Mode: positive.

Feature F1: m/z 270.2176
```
peak 86.0969 2
peak 98.0601 10 = C5H8NO+
peak 126.0915 10 = C7H12NO+
peak 140.1072 10 = C8H14NO+
peak 167.1182 3
peak 168.1022 31 = C9H14NO2+
peak 207.1497 17 = C12H19N2O+ loss of C2H9NO
peak 225.1603 100 = C12H21N2O2+ loss of C2H7N
peak 270.2176 78 = C14H28N3O2+ (precursor)
```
Likely formula C14H27N3O2 ([M+H]+, ion C14H28N3O2+). Estimated probability 0.90. Elutes at 899 s.

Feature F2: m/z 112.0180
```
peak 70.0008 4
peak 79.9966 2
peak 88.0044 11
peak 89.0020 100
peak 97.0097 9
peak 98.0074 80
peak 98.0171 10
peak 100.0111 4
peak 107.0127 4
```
No annotation. Elutes at 930 s.

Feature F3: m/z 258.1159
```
peak 79.0545 6 = C6H7+
peak 84.0446 52 = C4H6NO+
peak 86.0065 6 = C3H4NS+
peak 94.0602 5
peak 113.0594 6 = C6H9O2+
peak 132.0114 10 = C4H6NO2S+
peak 142.0325 13 = C6H8NOS+
peak 154.1229 9 = C9H16NO+
peak 169.0683 12 = C9H13OS+ loss of C3H7NO2
peak 188.0383 22 = C7H10NO3S+ loss of C5H10
peak 212.1104 7 = C11H18NOS+ loss of CH2O2
peak 212.1284 22 = C11H18NO3+ loss of CH2S
peak 213.1315 8
peak 258.1151 100 = C12H20NO3S+ (precursor)
```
The ion is C12H20NO3S+. Likely class: Carboxylic acids and derivatives. Estimated probability 0.91. Elutes at 860 s.
Ranked candidates for C12H19NO3S [M+H]+: CCCCCC=CC(=O)C1NC(C(=O)O)CS1 (in silico) 8%; CCCCCC=C(C=O)C1NC(C(=O)O)CS1 (in silico) 3%; something else 89%

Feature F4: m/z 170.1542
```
peak 75.9920 3
peak 77.0396 2
peak 102.1123 3
peak 111.1172 14 = C8H15+ loss of C2H5NO
peak 113.1539 4
peak 128.1435 100 = C8H18N+ loss of C2H2O
peak 165.8821 3
peak 170.1543 40 = C10H20NO+ (precursor)
```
Likely formula C10H19NO ([M+H]+, ion C10H20NO+). Estimated probability 0.91. Elutes at 912 s.

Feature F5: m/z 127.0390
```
peak 71.0495 13 = C4H7O+ loss of C2O2
peak 81.0338 11 = C5H5O+ loss of CH2O2
peak 81.0701 2
peak 83.0130 1 = C4H3O2+ loss of C2H4O
peak 83.0494 1 = C5H7O+ loss of CO2
peak 84.9599 3
peak 85.0286 5 = C4H5O2+ loss of C2H2O
peak 99.0442 19 = C5H7O2+ loss of CO
peak 102.9703 1
peak 109.0286 10 = C6H5O2+ loss of H2O
peak 109.0650 1
peak 116.9722 2
peak 120.9811 1
peak 127.0392 100 = C6H7O3+ (precursor)
```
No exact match. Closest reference: patulin, O=C1C=C2C(=CCOC2O)O1 ([M+H]+ 155.0339), shifted by -27.9949 (-CO). (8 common, 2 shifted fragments) Formula C6H6O3, [M+H]+. Treat the relationship as a lead only. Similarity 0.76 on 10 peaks. Elutes at 933 s.

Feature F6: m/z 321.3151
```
peak 81.0701 50 = C6H9+
peak 83.0858 46 = C6H11+
peak 93.0698 14 = C7H9+
peak 95.0857 54 = C7H11+
peak 97.1014 45 = C7H13+
peak 107.0857 14 = C8H11+
peak 109.1014 32 = C8H13+
peak 111.1169 20 = C8H15+
peak 121.1013 17 = C9H13+
peak 123.1168 15 = C9H15+
peak 135.1169 14 = C10H15+
peak 275.2005 13
peak 303.3055 21 = C22H39+ loss of H2O
peak 321.3153 100 = C22H41O+ (precursor)
```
The ion is C22H41O+. Likely class: Fatty Acyls. Estimated probability 1.00. Elutes at 858 s.

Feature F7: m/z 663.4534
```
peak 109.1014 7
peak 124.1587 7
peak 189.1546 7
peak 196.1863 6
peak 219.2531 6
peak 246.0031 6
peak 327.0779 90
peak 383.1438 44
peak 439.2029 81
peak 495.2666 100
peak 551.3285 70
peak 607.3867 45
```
No confident match or formula. Elutes at 885 s.

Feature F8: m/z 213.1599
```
peak 109.1003 2
peak 112.0755 14 = C6H10NO+
peak 140.0708 10 = C7H10NO2+ loss of C4H11N
peak 140.1073 3
peak 158.0819 3
peak 168.1023 100 = C9H14NO2+ loss of C2H7N
peak 213.1600 48 = C11H21N2O2+ (precursor)
```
Likely formula C11H20N2O2 ([M+H]+, ion C11H21N2O2+). Estimated probability 0.97. Elutes at 861 s.

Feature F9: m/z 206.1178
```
peak 73.9923 4
peak 91.0543 34 = C7H7+
peak 114.9581 4
peak 119.0493 58 = C8H7O+ loss of C4H9NO
peak 119.0853 5 = C9H11+ loss of C3H5NO2
peak 147.0445 9 = C9H7O2+ loss of C3H9N
peak 147.0808 7 = C10H11O+ loss of C2H5NO
peak 161.1683 4
peak 206.1178 100 = C12H16NO2+ (precursor)
```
The ion is C12H16NO2+. Estimated probability 1.00. Elutes at 928 s.

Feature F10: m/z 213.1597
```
peak 98.0305 3
peak 112.0761 15 = C6H10NO+
peak 140.0712 15 = C7H10NO2+ loss of C4H11N
peak 168.1022 100 = C9H14NO2+ loss of C2H7N
peak 213.1601 46 = C11H21N2O2+ (precursor)
```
Likely formula C11H20N2O2 ([M+H]+, ion C11H21N2O2+). Estimated probability 0.98. Elutes at 906 s.

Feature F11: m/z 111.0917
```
peak 70.0655 15 = C4H8N+ loss of C2H3N
peak 88.0045 4
peak 93.0699 2
peak 97.0094 2
peak 109.0226 1
peak 111.0918 100 = C6H11N2+ (precursor)
```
The ion is C6H11N2+. Estimated probability 0.99. Elutes at 923 s.

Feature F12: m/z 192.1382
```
peak 105.0700 57 = C8H9+ loss of C4H9NO
peak 119.1298 4
peak 133.0650 100 = C9H9O+ loss of C3H9N
peak 156.8173 4
peak 192.1380 90 = C12H18NO+ (precursor)
```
The ion is C12H18NO+. Estimated probability 0.98. Elutes at 918 s.

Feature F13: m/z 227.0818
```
peak 97.0078 14
peak 100.1124 12
peak 130.0655 19 = C9H8N+ loss of C4H3NO2
peak 132.0810 67
peak 156.0811 13 = C11H10N+ loss of C2HNO2
peak 159.0921 90
peak 170.0603 20 = C11H8NO+ loss of C2H3NO
peak 181.0760 20 = C12H9N2+ loss of CH2O2
peak 184.0761 31 = C12H10NO+ loss of HNCO
peak 185.0712 43 = C11H9N2O+ loss of C2H2O
peak 200.0707 27 = C12H10NO2+ loss of HCN
peak 204.9644 13
peak 209.0710 14 = C13H9N2O+ loss of H2O
peak 227.0821 100 = C13H11N2O2+ (precursor)
```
Precursor ion composition C13H11N2O2+; no structure assigned. Elutes at 938 s.

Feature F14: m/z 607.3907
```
peak 91.0546 2
peak 147.1163 2
peak 154.0118 2
peak 251.0473 4 = C12H12O4P+
peak 292.6780 2
peak 310.9878 2
peak 327.0782 100 = C18H16O4P+
peak 327.1163 4
peak 383.1416 41 = C22H24O4P+
peak 439.2043 40 = C26H32O4P+
peak 495.2665 99 = C30H40O4P+
peak 551.3303 47 = C34H48O4P+ loss of C4H8
peak 607.3950 8 = C38H56O4P+ (precursor)
```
Likely formula C38H55O4P ([M+H]+, ion C38H56O4P+). Likely class: Organic phosphoric acids and derivatives. Estimated probability 0.96. Elutes at 870 s.
Ranked candidates for C38H55O4P [M+H]+: CC(C)(C)c1ccc(OP(=O)(Oc2ccc(C(C)(C)C)cc2C(C)(C)C)Oc2ccc(C(C)(C)C)cc2C(C)(C)C)cc1 (in silico) 15%; (2-tert-butylphenyl) bis(2,4-ditert-butylphenyl) phosphate, CC(C)(C)c1ccc(OP(=O)(Oc2ccccc2C(C)(C)C)Oc2ccc(C(C)(C)C)cc2C(C)(C)C)c(C(C)(C)C)c1 14%; something else 71%

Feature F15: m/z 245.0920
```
peak 130.0653 6 = C9H8N+
peak 132.0810 34 = C9H10N+
peak 142.0652 5 = C10H8N+
peak 156.0810 4 = C11H10N+ loss of C2H3NO3
peak 157.0764 6 = C10H9N2+ loss of C3H4O3
peak 158.0842 5
peak 159.0920 100 = C10H11N2+ loss of C3H2O3
peak 160.0760 9 = C10H10NO+ loss of C3H3NO2
peak 184.0760 18 = C12H10NO+ loss of CH3NO2
peak 185.0712 44 = C11H9N2O+ loss of C2H4O2
peak 200.0708 8 = C12H10NO2+ loss of CH3NO
peak 201.1023 13 = C12H13N2O+ loss of CO2
peak 227.0819 41 = C13H11N2O2+ loss of H2O
peak 245.0922 22 = C13H13N2O3+ (precursor)
```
The ion is C13H13N2O3+. Estimated probability 1.00. Elutes at 938 s.

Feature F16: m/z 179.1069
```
peak 81.0701 5 = C6H9+ loss of C5H6O2
peak 91.0545 6 = C7H7+ loss of C4H8O2
peak 93.0698 6 = C7H9+ loss of C4H6O2
peak 95.0858 25 = C7H11+ loss of C4H4O2
peak 105.0701 18 = C8H9+ loss of C3H6O2
peak 109.0650 7 = C7H9O+ loss of C4H6O
peak 109.1013 19 = C8H13+ loss of C3H2O2
peak 121.1012 23 = C9H13+ loss of C2H2O2
peak 123.0806 6 = C8H11O+ loss of C3H4O
peak 133.1013 28 = C10H13+ loss of CH2O2
peak 136.0884 14 = C9H12O+•
peak 137.0963 100 = C9H13O+ loss of C2H2O
peak 161.0963 26 = C11H13O+ loss of H2O
peak 179.1057 52 = C11H15O2+ (precursor)
```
Likely formula C11H14O2 ([M+H]+, ion C11H15O2+). Likely class: Organooxygen compounds. Estimated probability 0.82. Elutes at 854 s.
Ranked candidates for C11H14O2 [M+H]+: 3-acetyl-2,4,4-trimethylcyclohexa-2,5-dien-1-one, CC(=O)C1=C(C)C(=O)C=CC1(C)C 16%; 2,6-dimethyl-6-(2-oxopropyl)cyclohexa-2,4-dien-1-one, CC(=O)CC1(C)C=CC=C(C)C1=O 10%; 5-acetyl-4,6,6-trimethylcyclohexa-2,4-dien-1-one, CC(=O)C1=C(C)C=CC(=O)C1(C)C 7%; something else 67%

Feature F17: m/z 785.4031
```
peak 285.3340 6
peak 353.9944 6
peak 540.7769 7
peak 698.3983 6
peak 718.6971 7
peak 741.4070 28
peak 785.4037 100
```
No confident match or formula. Elutes at 922 s.

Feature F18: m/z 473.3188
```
peak 73.0879 4
peak 161.9230 5
peak 249.0681 48 = C13H14O3P+
peak 305.1294 42 = C17H22O3P+
peak 361.1938 100 = C21H30O3P+
peak 383.8325 6
peak 417.2563 56 = C25H38O3P+ loss of C4H8
peak 473.3193 23 = C29H46O3P+ (precursor)
```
Likely formula C29H45O3P ([M+H]+, ion C29H46O3P+). Likely class: Benzene and substituted derivatives. Estimated probability 0.91. Elutes at 891 s.
Ranked candidates for C29H45O3P [M+H]+: CC(C)(C)c1ccc(OP(C)(=O)Oc2ccc(C(C)(C)C)cc2C(C)(C)C)c(C(C)(C)C)c1 25%; bis(2,4-ditert-butylphenyl) methyl phosphite, COP(Oc1ccc(C(C)(C)C)cc1C(C)(C)C)Oc1ccc(C(C)(C)C)cc1C(C)(C)C 14%; Cc1cc(C(C)(C)C)c(OP(O)Oc2ccc(C(C)(C)C)cc2C(C)(C)C)c(C(C)(C)C)c1 11%; something else 50%

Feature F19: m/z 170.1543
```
peak 72.0812 3
peak 76.0348 3
peak 111.1172 12 = C8H15+ loss of C2H5NO
peak 128.1436 100 = C8H18N+ loss of C2H2O
peak 170.1543 38 = C10H20NO+ (precursor)
```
Likely formula C10H19NO ([M+H]+, ion C10H20NO+). Estimated probability 0.93. Elutes at 885 s.

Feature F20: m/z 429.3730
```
peak 71.0860 8 = C5H11+
peak 81.0702 8 = C6H9+
peak 95.0857 18 = C7H11+
peak 109.1015 8 = C8H13+
peak 137.0957 6 = C9H13O+
peak 149.0966 14 = C10H13O+
peak 159.1172 8 = C12H15+
peak 163.1120 19 = C11H15O+
peak 165.0913 100 = C10H13O2+
peak 175.1114 6 = C12H15O+
peak 177.0904 7 = C11H13O2+
peak 191.1072 8 = C12H15O2+
peak 205.1236 8 = C13H17O2+
peak 429.3734 85 = C29H49O2+ (precursor)
```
The ion is C29H49O2+. Likely class: Prenol lipids. Estimated probability 0.98. Elutes at 878 s.

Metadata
Species named by the depositors: Solanum lycopersicum
MS platform: Q Exactive
Study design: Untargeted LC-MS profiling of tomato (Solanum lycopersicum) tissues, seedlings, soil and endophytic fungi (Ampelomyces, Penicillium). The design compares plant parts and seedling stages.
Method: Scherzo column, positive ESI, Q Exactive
Extract: methanol-water (1:1)
Project: Tomato Endophyte Positive Mode
Repository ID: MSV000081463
